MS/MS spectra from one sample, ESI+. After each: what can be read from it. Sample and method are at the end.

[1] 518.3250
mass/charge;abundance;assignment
60.081;6;C3H10N+
80.948;8;
86.097;23;C5H12N+
91.892;9;
95.086;9;C7H11+
104.107;91;C5H14NO+
105.110;7;
107.086;10;C8H11+
109.065;7;C7H9O+
121.065;7;C8H9O+
121.101;12;C9H13+
184.074;100;C5H15NO4P+
189.112;7;C9H17O4+
251.089;7;
Call: lysophosphatidylcholine; LPC 18:3; C26H48NO7P; [M+H]+. Retention time: 295 s.

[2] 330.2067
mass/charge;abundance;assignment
57.070;4;
72.081;6;C4H10N+
74.097;6;C4H12N+
105.034;6;C7H5O+
131.050;3;
135.044;39;C8H7O2+
136.048;3;
149.060;100;C9H9O2+
161.060;6;C10H9O2+
163.076;4;
199.112;5;C14H15O+
229.123;26;C15H17O2+
230.126;4;
330.206;10;precursor
Call: Ion formula C20H28NO3+; adduct and structure open. Likely class: Benzodioxoles. Retention time: 320 s.

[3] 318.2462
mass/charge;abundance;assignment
57.070;11;C4H9+
70.065;49;C4H8N+
71.049;22;C4H7O+
90.037;27;C3H8NS+
90.977;16;
101.042;42;C5H9S+
118.069;74;C5H12NS+
119.053;17;C5H11OS+
136.079;100;C5H14NOS+
270.243;56;C16H32NO2+ loss of CH4S
271.246;13;
300.236;80;C17H34NOS+ loss of H2O
301.239;13;
318.245;14;precursor
Call: C17H36NO2S+; most likely C17H35NO2S as [M+H]+. No structure assigned. Retention time: 327 s.
Ranked candidates for C17H35NO2S [M+H]+: N-(1-hydroxy-4-methylsulfanylbutan-2-yl)dodecanamide, CCCCCCCCCCCC(=O)NC(CO)CCSC (0.23) | other (0.77)

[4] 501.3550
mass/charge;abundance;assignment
57.070;5;C4H9+
71.086;10;C5H11+
73.029;6;C3H5O2+
85.101;6;C6H13+
87.044;7;C4H7O2+
89.060;23;
90.977;7;
91.890;7;
121.065;8;C8H9O+
131.071;7;C6H11O3+
133.086;11;
165.092;5;C10H13O2+
279.232;5;C18H31O2+
501.356;100;precursor
Call: C29H50NaO5+; most likely C29H50O5 as [M+Na]+. No structure assigned. Likely class: Prenol lipids. Another ion of the same compound would help confirm this. Retention time: 333 s.

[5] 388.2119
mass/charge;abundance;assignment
84.081;11;C5H10N+
86.097;42;C5H12N+
98.097;5;C6H12N+
105.034;12;C7H5O+
112.076;10;C6H10NO+
135.044;36;C8H7O2+
163.075;61;C10H11O2+
164.079;6;
222.186;5;C14H24NO+
344.222;100;C21H30NO3+ loss of CO2
345.226;6;
Call: C22H30NO5+; most likely C22H29NO5 as [M+H]+. No structure assigned. Likely class: Benzodioxoles. Retention time: 341 s.

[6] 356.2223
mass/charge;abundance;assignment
57.070;12;C4H9+
67.055;6;C5H7+
74.097;18;C4H12N+
86.097;6;C5H12N+
91.054;6;C7H7+
131.050;9;C9H7O+
133.102;14;C10H13+
135.044;100;C8H7O2+
135.117;29;C10H15+
136.048;8;
161.060;7;C10H9O2+
215.107;5;C14H15O2+
255.138;15;C17H19O2+
356.222;7;precursor
Call: Ion formula C22H30NO3+; adduct and structure open. Likely class: Benzodioxoles. Retention time: 343 s.

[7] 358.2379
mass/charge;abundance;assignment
57.070;3;
81.070;3;
86.096;5;C5H12N+
88.076;4;
95.086;5;C7H11+
105.034;34;C7H5O+
135.044;25;C8H7O2+
136.048;4;
161.060;3;
163.075;100;C10H11O2+
285.149;4;C18H21O3+ loss of C4H11N
358.237;9;precursor
Call: Ion formula C22H32NO3+; adduct and structure open. Likely class: Benzodioxoles. Retention time: 351 s.

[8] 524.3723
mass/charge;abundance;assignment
57.070;4;
60.081;5;C3H10N+
71.086;4;
86.097;18;C5H12N+
89.060;7;
104.107;76;C5H14NO+
105.110;4;
125.000;5;C2H6O4P+
133.086;6;
184.074;100;C5H15NO4P+
185.077;4;
524.371;6;precursor
Call: Level 3: LPC 18:0 | C26H54NO7P | [M+H]+. Retention time: 354 s.

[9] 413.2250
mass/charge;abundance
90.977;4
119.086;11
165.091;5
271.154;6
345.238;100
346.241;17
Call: Unassigned. Retention time: 358 s.

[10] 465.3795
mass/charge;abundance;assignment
57.070;34;C4H9+
69.070;11;C5H9+
71.086;31;C5H11+
85.101;22;C6H13+
89.060;100;
91.891;9;
133.086;76;
151.075;44;C9H11O2+
165.091;50;C10H13O2+
166.095;41;
177.113;16;
191.107;10;C12H15O2+
239.149;10;C10H23O6+
431.352;20;
Call: C25H53O7+; most likely C25H52O7 as [M+H]+. No structure assigned. Retention time: 370 s.
Ranked candidates for C25H52O7 [M+H]+: CCCCCCCCCCCCCOCCOCCOCCOCCOCCOCCO (0.31) | CC(C)CCCCCCCCCCOCCOCCOCCOCCOCCOCCO (0.07) | CCCCCCCCCCCCCC(O)COCCOCCOCCOCCOCCO (in silico) (0.05) | other (0.57)

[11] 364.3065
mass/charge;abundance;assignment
57.070;37;C4H9+
71.086;34;C5H11+
85.101;27;C6H13+
87.044;54;C4H7O2+
89.060;35;
90.977;15;
91.891;19;
103.039;100;C4H7O3+
103.076;13;C5H11O2+
107.070;37;C4H11O3+
119.071;54;C5H11O3+
147.066;26;C6H11O4+
151.097;18;C6H15O4+
165.076;25;C6H13O5+
Call: C19H42NO5+; most likely C19H38O5 as [M+NH4]+. No structure assigned. Retention time: 373 s.
Ranked candidates for C19H38O5 [M+NH4]+: 2-[2-(2-tridecoxyethoxy)ethoxy]acetic acid, CCCCCCCCCCCCCOCCOCCOCC(=O)O (0.36) | other (0.64)

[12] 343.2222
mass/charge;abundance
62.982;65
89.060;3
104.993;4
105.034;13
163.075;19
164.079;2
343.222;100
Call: No confident match or formula. Retention time: 375 s.

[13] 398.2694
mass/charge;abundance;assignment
67.055;5;C5H7+
69.070;8;C5H9+
84.081;23;C5H10N+
86.097;63;C5H12N+
91.892;7;
98.097;39;C6H12N+
112.076;7;C6H10NO+
131.050;5;C9H7O+
135.044;66;C8H7O2+
136.048;5;
145.134;5;
161.060;11;C10H9O2+
315.196;4;C20H27O3+ loss of C5H9N
398.269;100;precursor
Call: C25H36NO3+; most likely C25H35NO3 as [M+H]+. No structure assigned. Likely class: Benzodioxoles. Retention time: 394 s.
Ranked candidates for C25H35NO3 [M+H]+: O=C(C=CCCCCCCCCC=Cc1ccc2c(c1)OCO2)N1CCCCC1 (0.48) | other (0.52)

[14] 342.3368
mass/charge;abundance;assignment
69.070;9;C5H9+
86.097;17;C5H12N+
104.107;100;C5H14NO+
105.034;7;
105.111;4;
163.076;8;
165.091;4;
342.337;18;precursor
Call: C21H44NO2+; most likely C21H43NO2 as [M+H]+. No structure assigned. Retention time: 404 s.
Ranked candidates for C21H43NO2 [M+H]+: N-[(2R)-1-hydroxy-3-methylbutan-2-yl]hexadecanamide, CCCCCCCCCCCCCCCC(=O)NC(CO)C(C)C (0.30) | other (0.70)

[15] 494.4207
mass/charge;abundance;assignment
57.070;11;C4H9+
69.070;17;C5H9+
81.070;13;C6H9+
83.086;14;C6H11+
89.060;24;
133.086;9;
165.091;100;C10H13O2+
166.095;15;
177.092;9;C11H13O2+
203.108;7;C13H15O2+
205.123;11;C13H17O2+
359.218;6;
427.356;27;C29H47O2+ loss of CH9NO2
428.361;12;
Call: C30H56NO4+; most likely C30H52O4 as [M+NH4]+. No structure assigned. Likely class: Prenol lipids. Retention time: 410 s.

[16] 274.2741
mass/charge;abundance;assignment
60.925;3;
70.065;5;C4H8N+
88.076;6;C4H10NO+
93.900;4;
106.086;12;C4H12NO2+
111.044;4;
111.081;5;C7H11O+
122.160;4;
136.924;4;
237.816;4;
256.263;4;C16H34NO+ loss of H2O
274.274;100;precursor
Call: Ion formula C16H36NO2+; adduct and structure open. Retention time: 411 s.
Ranked candidates: Palmitic acid, CCCCCCCCCCCCCCCC(=O)O as [M+NH4]+ (0.30) | Lauryldiethanolamine, CCCCCCCCCCCCN(CCO)CCO as [M+H]+ (0.13) | other (0.57)

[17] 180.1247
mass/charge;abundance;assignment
70.065;14;C4H8N+
95.060;31;C5H7N2+ loss of C3H7N3
97.076;29;C5H9N2+ loss of C3H5N3
110.072;15;C5H8N3+ loss of C3H6N2
111.092;14;C6H11N2+ loss of C2H3N3
112.087;21;C5H10N3+ loss of C3H4N2
122.072;23;C6H8N3+ loss of C2H6N2
136.087;21;C7H10N3+ loss of CH4N2
137.083;100;C6H9N4+ loss of C2H5N
138.086;22;
138.103;33;C7H12N3+ loss of CH2N2
139.098;45;C6H11N4+ loss of C2H3N
164.119;13;
180.125;45;precursor
Call: Ion formula C8H14N5+; adduct and structure open. Retention time: 448 s.

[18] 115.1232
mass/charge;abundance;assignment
55.055;11;C4H7+ loss of C2H8N2
56.050;39;C3H6N+ loss of C3H9N
58.066;20;C3H8N+ loss of C3H7N
59.061;21;C2H7N2+ loss of C4H8
70.065;100;C4H8N+ loss of C2H7N
71.061;17;C3H7N2+ loss of C3H8
72.081;86;C4H10N+ loss of C2H5N
73.076;93;C3H9N2+ loss of C3H6
74.060;12;
75.056;10;
97.076;84;
98.060;18;
98.097;17;C6H12N+ loss of NH3
115.123;14;precursor
Call: C6H15N2+; most likely C6H14N2 as [M+H]+. No structure assigned. Retention time: 472 s.

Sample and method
Organism or sample type: Homo sapiens
Instrument: Q Exactive
Study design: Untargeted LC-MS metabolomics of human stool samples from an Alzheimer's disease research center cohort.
Material: stool
Study: U19 Stanford ADRC Samples
Keywords: metabolomics, stool samples
MassIVE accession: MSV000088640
